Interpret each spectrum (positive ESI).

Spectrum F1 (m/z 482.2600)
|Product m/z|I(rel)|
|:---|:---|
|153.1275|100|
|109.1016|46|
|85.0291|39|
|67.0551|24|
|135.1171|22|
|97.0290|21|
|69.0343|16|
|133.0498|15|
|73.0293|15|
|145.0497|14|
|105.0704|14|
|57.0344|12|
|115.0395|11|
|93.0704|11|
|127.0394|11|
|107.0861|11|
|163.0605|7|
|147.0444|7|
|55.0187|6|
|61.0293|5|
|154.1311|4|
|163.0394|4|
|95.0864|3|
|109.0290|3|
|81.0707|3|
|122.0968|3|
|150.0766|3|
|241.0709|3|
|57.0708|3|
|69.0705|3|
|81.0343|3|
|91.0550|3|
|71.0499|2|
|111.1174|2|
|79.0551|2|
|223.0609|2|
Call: Ion C21H40NO11+, likely [M+NH4]+ of C21H36O11; structure open. CE 27.5.
Annotated peaks: 55.0187: C3H3O+; 57.0344: C3H5O+; 61.0293: C2H5O2+; 67.0551: C5H7+; 69.0343: C4H5O+; 73.0293: C3H5O2+; 85.0291: C4H5O2+; 93.0704: C7H9+; 97.0290: C5H5O2+; 105.0704: C8H9+; 107.0861: C8H11+; 109.1016: C8H13+; 115.0395: C5H7O3+; 127.0394: C6H7O3+; 133.0498: C5H9O4+; 135.1171: C10H15+; 145.0497: C6H9O4+; 147.0444: C9H7O2+; 153.1275: C10H17O+; 163.0605: C6H11O5+

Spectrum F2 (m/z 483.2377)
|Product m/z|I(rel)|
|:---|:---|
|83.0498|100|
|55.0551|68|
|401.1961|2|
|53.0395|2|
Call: The ion is C28H35O7+. Likely class: Tannins. CE 27.5.
Chance of each structure for C28H36O8 [M+H-H2O]+: 0.12 Angeloylgomisin H, CC=C(C)C(=O)Oc1c(OC)c(OC)cc2c1-c1c(cc(OC)c(OC)c1OC)CC(C)(O)C(C)C2; 0.88 something else
Annotated peaks: 55.0551: C4H7+; 83.0498: C5H7O+

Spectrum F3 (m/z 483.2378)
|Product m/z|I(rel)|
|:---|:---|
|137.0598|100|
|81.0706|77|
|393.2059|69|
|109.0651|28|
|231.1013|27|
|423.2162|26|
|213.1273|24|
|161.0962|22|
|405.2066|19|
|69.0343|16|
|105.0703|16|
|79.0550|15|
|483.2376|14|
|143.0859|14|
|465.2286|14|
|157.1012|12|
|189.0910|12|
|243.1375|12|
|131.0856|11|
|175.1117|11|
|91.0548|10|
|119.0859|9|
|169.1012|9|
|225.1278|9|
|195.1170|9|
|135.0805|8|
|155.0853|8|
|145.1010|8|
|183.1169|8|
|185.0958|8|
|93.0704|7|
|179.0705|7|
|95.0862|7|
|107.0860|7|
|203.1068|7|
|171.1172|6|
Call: The ion is C28H35O7+. CE 27.5.
Annotated peaks: 69.0343: C4H5O+; 79.0550: C6H7+; 81.0706: C6H9+; 91.0548: C7H7+; 93.0704: C7H9+; 95.0862: C7H11+; 105.0703: C8H9+; 107.0860: C8H11+; 109.0651: C7H9O+; 119.0859: C9H11+; 131.0856: C10H11+; 135.0805: C9H11O+; 137.0598: C8H9O2+; 143.0859: C11H11+; 145.1010: C11H13+; 155.0853: C12H11+; 157.1012: C12H13+; 161.0962: C11H13O+; 169.1012: C13H13+; 171.1172: C13H15+; 175.1117: C12H15O+; 179.0705: C10H11O3+; 183.1169: C14H15+; 185.0958: C13H13O+; 189.0910: C12H13O2+; 195.1170: C15H15+; 203.1068: C13H15O2+; 213.1273: C15H17O+; 225.1278: C16H17O+; 231.1013: C14H15O3+; 243.1375: C16H19O2+; 393.2059: C25H29O4+; 405.2066: C26H29O4+; 423.2162: C26H31O5+; 465.2286: C28H33O6+; 483.2376: C28H35O7+ precursor

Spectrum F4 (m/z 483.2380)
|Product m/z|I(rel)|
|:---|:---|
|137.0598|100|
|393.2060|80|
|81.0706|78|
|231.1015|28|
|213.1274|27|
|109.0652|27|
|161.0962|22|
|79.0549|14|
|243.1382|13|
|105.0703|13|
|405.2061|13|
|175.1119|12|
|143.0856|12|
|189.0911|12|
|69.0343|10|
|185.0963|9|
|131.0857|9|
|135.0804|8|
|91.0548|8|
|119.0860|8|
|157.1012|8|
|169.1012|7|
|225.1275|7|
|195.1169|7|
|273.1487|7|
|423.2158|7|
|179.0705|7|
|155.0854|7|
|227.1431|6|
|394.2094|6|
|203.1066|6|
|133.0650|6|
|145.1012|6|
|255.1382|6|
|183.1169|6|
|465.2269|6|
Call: The ion is C28H35O7+. CE 27.5.
Annotated peaks: 69.0343: C4H5O+; 79.0549: C6H7+; 81.0706: C6H9+; 91.0548: C7H7+; 105.0703: C8H9+; 109.0652: C7H9O+; 119.0860: C9H11+; 131.0857: C10H11+; 133.0650: C9H9O+; 135.0804: C9H11O+; 137.0598: C8H9O2+; 143.0856: C11H11+; 145.1012: C11H13+; 155.0854: C12H11+; 157.1012: C12H13+; 161.0962: C11H13O+; 169.1012: C13H13+; 175.1119: C12H15O+; 179.0705: C10H11O3+; 183.1169: C14H15+; 185.0963: C13H13O+; 189.0911: C12H13O2+; 195.1169: C15H15+; 203.1066: C13H15O2+; 213.1274: C15H17O+; 225.1275: C16H17O+; 227.1431: C16H19O+; 231.1015: C14H15O3+; 243.1382: C16H19O2+; 255.1382: C17H19O2+; 273.1487: C17H21O3+; 393.2060: C25H29O4+; 405.2061: C26H29O4+; 465.2269: C28H33O6+

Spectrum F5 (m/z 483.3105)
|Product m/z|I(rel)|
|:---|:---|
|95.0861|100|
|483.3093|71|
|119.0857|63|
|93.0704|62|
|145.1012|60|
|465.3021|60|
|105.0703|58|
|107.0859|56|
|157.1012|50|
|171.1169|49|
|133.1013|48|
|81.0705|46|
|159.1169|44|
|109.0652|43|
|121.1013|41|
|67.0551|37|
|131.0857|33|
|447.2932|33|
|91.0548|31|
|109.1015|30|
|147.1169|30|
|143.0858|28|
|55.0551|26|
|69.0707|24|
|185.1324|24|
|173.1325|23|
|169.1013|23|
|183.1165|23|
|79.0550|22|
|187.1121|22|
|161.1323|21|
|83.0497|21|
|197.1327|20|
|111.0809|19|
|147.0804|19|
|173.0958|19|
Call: The ion is C30H43O5+. CE 27.5.
Annotated peaks: 55.0551: C4H7+; 67.0551: C5H7+; 69.0707: C5H9+; 79.0550: C6H7+; 81.0705: C6H9+; 83.0497: C5H7O+; 91.0548: C7H7+; 93.0704: C7H9+; 95.0861: C7H11+; 105.0703: C8H9+; 107.0859: C8H11+; 109.0652: C7H9O+; 109.1015: C8H13+; 111.0809: C7H11O+; 119.0857: C9H11+; 121.1013: C9H13+; 131.0857: C10H11+; 133.1013: C10H13+; 143.0858: C11H11+; 145.1012: C11H13+; 147.0804: C10H11O+; 147.1169: C11H15+; 157.1012: C12H13+; 159.1169: C12H15+; 161.1323: C12H17+; 169.1013: C13H13+; 171.1169: C13H15+; 173.0958: C12H13O+; 173.1325: C13H17+; 183.1165: C14H15+; 185.1324: C14H17+; 187.1121: C13H15O+; 197.1327: C15H17+; 465.3021: C30H41O4+; 483.3093: C30H43O5+ precursor

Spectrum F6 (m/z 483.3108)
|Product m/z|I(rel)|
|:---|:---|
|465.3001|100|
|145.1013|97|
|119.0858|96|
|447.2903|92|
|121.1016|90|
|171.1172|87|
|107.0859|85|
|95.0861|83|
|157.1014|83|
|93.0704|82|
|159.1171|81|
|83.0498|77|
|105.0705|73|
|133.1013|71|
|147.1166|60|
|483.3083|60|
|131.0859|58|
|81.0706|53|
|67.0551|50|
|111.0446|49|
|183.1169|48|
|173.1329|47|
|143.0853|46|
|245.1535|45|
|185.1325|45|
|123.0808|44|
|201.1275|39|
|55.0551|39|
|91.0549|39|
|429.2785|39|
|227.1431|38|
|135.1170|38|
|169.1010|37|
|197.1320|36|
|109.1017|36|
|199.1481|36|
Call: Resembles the [M+H-H2O]+ spectrum of Alisol F 24-acetate (CC(=O)OC(C1CC(C)C2=C3CC(O)C4C5(C)CCC(=O)C(C)(C)C5CCC4(C)C3(C)CC2O1)C(C)(C)O, m/z 513.3575); the precursor differs by -C2H6. (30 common, 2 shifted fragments) That gives C30H43O5+. Treat the relationship as a lead only. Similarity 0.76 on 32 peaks. CE 27.5.
Annotated peaks: 55.0551: C4H7+; 67.0551: C5H7+; 81.0706: C6H9+; 83.0498: C5H7O+; 91.0549: C7H7+; 93.0704: C7H9+; 95.0861: C7H11+; 105.0705: C8H9+; 107.0859: C8H11+; 109.1017: C8H13+; 119.0858: C9H11+; 121.1016: C9H13+; 123.0808: C8H11O+; 131.0859: C10H11+; 133.1013: C10H13+; 135.1170: C10H15+; 143.0853: C11H11+; 145.1013: C11H13+; 147.1166: C11H15+; 157.1014: C12H13+; 159.1171: C12H15+; 169.1010: C13H13+; 171.1172: C13H15+; 173.1329: C13H17+; 183.1169: C14H15+; 185.1325: C14H17+; 197.1320: C15H17+; 199.1481: C15H19+; 483.3083: C30H43O5+ precursor

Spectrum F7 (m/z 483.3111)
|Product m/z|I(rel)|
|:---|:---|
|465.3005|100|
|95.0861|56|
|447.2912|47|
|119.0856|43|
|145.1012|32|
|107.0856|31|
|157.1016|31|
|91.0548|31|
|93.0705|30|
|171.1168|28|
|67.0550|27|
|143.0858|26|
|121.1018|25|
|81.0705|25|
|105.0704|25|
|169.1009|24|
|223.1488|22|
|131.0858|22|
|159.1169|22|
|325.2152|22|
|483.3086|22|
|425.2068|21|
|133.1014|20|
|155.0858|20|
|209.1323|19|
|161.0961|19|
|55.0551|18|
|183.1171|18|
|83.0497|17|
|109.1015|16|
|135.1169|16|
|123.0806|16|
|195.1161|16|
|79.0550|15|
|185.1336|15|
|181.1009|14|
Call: Tentative composition C30H43O5+. CE 27.5.
Annotated peaks: 55.0551: C4H7+; 67.0550: C5H7+; 79.0550: C6H7+; 81.0705: C6H9+; 83.0497: C5H7O+; 91.0548: C7H7+; 93.0705: C7H9+; 95.0861: C7H11+; 105.0704: C8H9+; 107.0856: C8H11+; 109.1015: C8H13+; 119.0856: C9H11+; 121.1018: C9H13+; 123.0806: C8H11O+; 131.0858: C10H11+; 133.1014: C10H13+; 135.1169: C10H15+; 143.0858: C11H11+; 145.1012: C11H13+; 155.0858: C12H11+; 157.1016: C12H13+; 159.1169: C12H15+; 161.0961: C11H13O+; 169.1009: C13H13+; 171.1168: C13H15+; 181.1009: C14H13+; 183.1171: C14H15+; 185.1336: C14H17+; 209.1323: C16H17+; 223.1488: C17H19+; 447.2912: C30H39O3+; 465.3005: C30H41O4+; 483.3086: C30H43O5+ precursor

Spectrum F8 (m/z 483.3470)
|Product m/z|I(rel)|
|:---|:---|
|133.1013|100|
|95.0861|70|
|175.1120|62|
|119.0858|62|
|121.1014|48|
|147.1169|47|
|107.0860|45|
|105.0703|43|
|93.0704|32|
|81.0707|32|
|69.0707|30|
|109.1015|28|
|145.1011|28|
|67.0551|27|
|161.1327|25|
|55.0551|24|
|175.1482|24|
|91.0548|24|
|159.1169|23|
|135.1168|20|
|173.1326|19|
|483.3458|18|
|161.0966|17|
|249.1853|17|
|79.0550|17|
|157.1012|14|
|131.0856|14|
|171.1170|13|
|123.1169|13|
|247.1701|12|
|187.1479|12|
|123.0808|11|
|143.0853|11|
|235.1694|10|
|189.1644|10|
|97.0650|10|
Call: The ion is C31H47O4+. Likely class: Prenol lipids. CE 27.5.
Annotated peaks: 55.0551: C4H7+; 67.0551: C5H7+; 69.0707: C5H9+; 79.0550: C6H7+; 81.0707: C6H9+; 91.0548: C7H7+; 93.0704: C7H9+; 95.0861: C7H11+; 97.0650: C6H9O+; 105.0703: C8H9+; 107.0860: C8H11+; 109.1015: C8H13+; 119.0858: C9H11+; 121.1014: C9H13+; 123.0808: C8H11O+; 123.1169: C9H15+; 131.0856: C10H11+; 133.1013: C10H13+; 135.1168: C10H15+; 143.0853: C11H11+; 145.1011: C11H13+; 147.1169: C11H15+; 157.1012: C12H13+; 159.1169: C12H15+; 161.0966: C11H13O+; 161.1327: C12H17+; 171.1170: C13H15+; 173.1326: C13H17+; 175.1120: C12H15O+; 175.1482: C13H19+; 187.1479: C14H19+; 189.1644: C14H21+; 235.1694: C15H23O2+; 247.1701: C16H23O2+; 249.1853: C16H25O2+; 483.3458: C31H47O4+ precursor

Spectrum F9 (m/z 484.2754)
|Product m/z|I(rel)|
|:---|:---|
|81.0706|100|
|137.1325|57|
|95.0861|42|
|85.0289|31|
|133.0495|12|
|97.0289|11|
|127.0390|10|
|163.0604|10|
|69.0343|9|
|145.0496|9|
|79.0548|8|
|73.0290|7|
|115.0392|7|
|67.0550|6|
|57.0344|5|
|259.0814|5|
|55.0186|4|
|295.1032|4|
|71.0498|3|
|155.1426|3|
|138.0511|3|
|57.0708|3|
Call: Ion C21H42NO11+, likely [M+NH4]+ of C21H38O11; structure open. CE 27.5.
Annotated peaks: 55.0186: C3H3O+; 57.0344: C3H5O+; 67.0550: C5H7+; 69.0343: C4H5O+; 73.0290: C3H5O2+; 79.0548: C6H7+; 81.0706: C6H9+; 85.0289: C4H5O2+; 95.0861: C7H11+; 97.0289: C5H5O2+; 115.0392: C5H7O3+; 127.0390: C6H7O3+; 133.0495: C5H9O4+; 137.1325: C10H17+; 145.0496: C6H9O4+; 163.0604: C6H11O5+; 259.0814: C11H15O7+

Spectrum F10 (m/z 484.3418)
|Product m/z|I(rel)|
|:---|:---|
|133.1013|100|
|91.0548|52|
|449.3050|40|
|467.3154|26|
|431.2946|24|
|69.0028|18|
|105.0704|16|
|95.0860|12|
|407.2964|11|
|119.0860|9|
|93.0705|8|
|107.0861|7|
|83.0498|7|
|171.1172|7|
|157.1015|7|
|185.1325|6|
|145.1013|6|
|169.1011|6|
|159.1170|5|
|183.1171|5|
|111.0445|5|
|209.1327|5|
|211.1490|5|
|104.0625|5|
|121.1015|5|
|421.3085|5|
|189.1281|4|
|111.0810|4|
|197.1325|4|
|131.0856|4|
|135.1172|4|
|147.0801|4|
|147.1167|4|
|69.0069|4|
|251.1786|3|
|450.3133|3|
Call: The ion is C30H46NO4+. CE 27.5.
Annotated peaks: 83.0498: C5H7O+; 91.0548: C7H7+; 93.0705: C7H9+; 95.0860: C7H11+; 105.0704: C8H9+; 107.0861: C8H11+; 111.0445: C6H7O2+; 111.0810: C7H11O+; 119.0860: C9H11+; 121.1015: C9H13+; 133.1013: C10H13+; 145.1013: C11H13+; 157.1015: C12H13+; 159.1170: C12H15+; 169.1011: C13H13+; 171.1172: C13H15+; 183.1171: C14H15+; 185.1325: C14H17+; 189.1281: C13H17O+; 209.1327: C16H17+; 211.1490: C16H19+; 407.2964: C28H39O2+; 431.2946: C30H39O2+; 449.3050: C30H41O3+; 467.3154: C30H43O4+

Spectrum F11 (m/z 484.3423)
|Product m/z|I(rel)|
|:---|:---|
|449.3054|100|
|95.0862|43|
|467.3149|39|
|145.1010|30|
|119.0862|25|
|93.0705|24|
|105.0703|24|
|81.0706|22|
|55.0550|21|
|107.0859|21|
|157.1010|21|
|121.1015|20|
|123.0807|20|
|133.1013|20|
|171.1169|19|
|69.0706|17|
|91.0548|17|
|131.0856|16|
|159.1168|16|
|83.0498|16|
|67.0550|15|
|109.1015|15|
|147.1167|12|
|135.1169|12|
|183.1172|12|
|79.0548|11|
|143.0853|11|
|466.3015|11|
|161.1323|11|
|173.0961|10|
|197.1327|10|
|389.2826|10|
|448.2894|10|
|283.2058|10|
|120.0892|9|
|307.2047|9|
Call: Ion C30H46NO4+, likely [M+NH4]+ of C30H42O4; structure open. CE 27.5.
Annotated peaks: 55.0550: C4H7+; 67.0550: C5H7+; 69.0706: C5H9+; 79.0548: C6H7+; 81.0706: C6H9+; 83.0498: C5H7O+; 91.0548: C7H7+; 93.0705: C7H9+; 95.0862: C7H11+; 105.0703: C8H9+; 107.0859: C8H11+; 109.1015: C8H13+; 119.0862: C9H11+; 121.1015: C9H13+; 123.0807: C8H11O+; 131.0856: C10H11+; 133.1013: C10H13+; 135.1169: C10H15+; 143.0853: C11H11+; 145.1010: C11H13+; 147.1167: C11H15+; 157.1010: C12H13+; 159.1168: C12H15+; 161.1323: C12H17+; 171.1169: C13H15+; 173.0961: C12H13O+; 183.1172: C14H15+; 197.1327: C15H17+; 283.2058: C20H27O+; 449.3054: C30H41O3+; 467.3149: C30H43O4+

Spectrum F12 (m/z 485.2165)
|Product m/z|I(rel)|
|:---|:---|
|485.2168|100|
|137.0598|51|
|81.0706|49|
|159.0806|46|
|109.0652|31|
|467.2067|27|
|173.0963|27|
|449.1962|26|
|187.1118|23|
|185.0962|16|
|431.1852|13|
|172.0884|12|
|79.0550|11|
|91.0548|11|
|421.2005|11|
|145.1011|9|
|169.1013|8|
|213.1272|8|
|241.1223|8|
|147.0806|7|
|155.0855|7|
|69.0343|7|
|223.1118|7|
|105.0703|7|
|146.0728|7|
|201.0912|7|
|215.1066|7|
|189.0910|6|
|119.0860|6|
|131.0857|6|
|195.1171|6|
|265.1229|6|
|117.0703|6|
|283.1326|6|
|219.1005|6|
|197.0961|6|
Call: The ion is C27H33O8+. CE 27.5.
Annotated peaks: 69.0343: C4H5O+; 79.0550: C6H7+; 81.0706: C6H9+; 91.0548: C7H7+; 105.0703: C8H9+; 109.0652: C7H9O+; 117.0703: C9H9+; 119.0860: C9H11+; 131.0857: C10H11+; 137.0598: C8H9O2+; 145.1011: C11H13+; 146.0728: C10H10O+•; 147.0806: C10H11O+; 155.0855: C12H11+; 159.0806: C11H11O+; 169.1013: C13H13+; 172.0884: C12H12O+•; 173.0963: C12H13O+; 185.0962: C13H13O+; 187.1118: C13H15O+; 189.0910: C12H13O2+; 195.1171: C15H15+; 197.0961: C14H13O+; 201.0912: C13H13O2+; 213.1272: C15H17O+; 215.1066: C14H15O2+; 223.1118: C16H15O+; 241.1223: C16H17O2+; 265.1229: C18H17O2+; 283.1326: C18H19O3+; 421.2005: C26H29O5+; 431.1852: C27H27O5+; 449.1962: C27H29O6+; 467.2067: C27H31O7+; 485.2168: C27H33O8+ precursor

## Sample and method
Organism listed for the study: Schisandra chinensis
Acquired on: Q Exactive
Data set: Reference metabolome of Schisandra chinensis, several tissues, redundant spectra removed
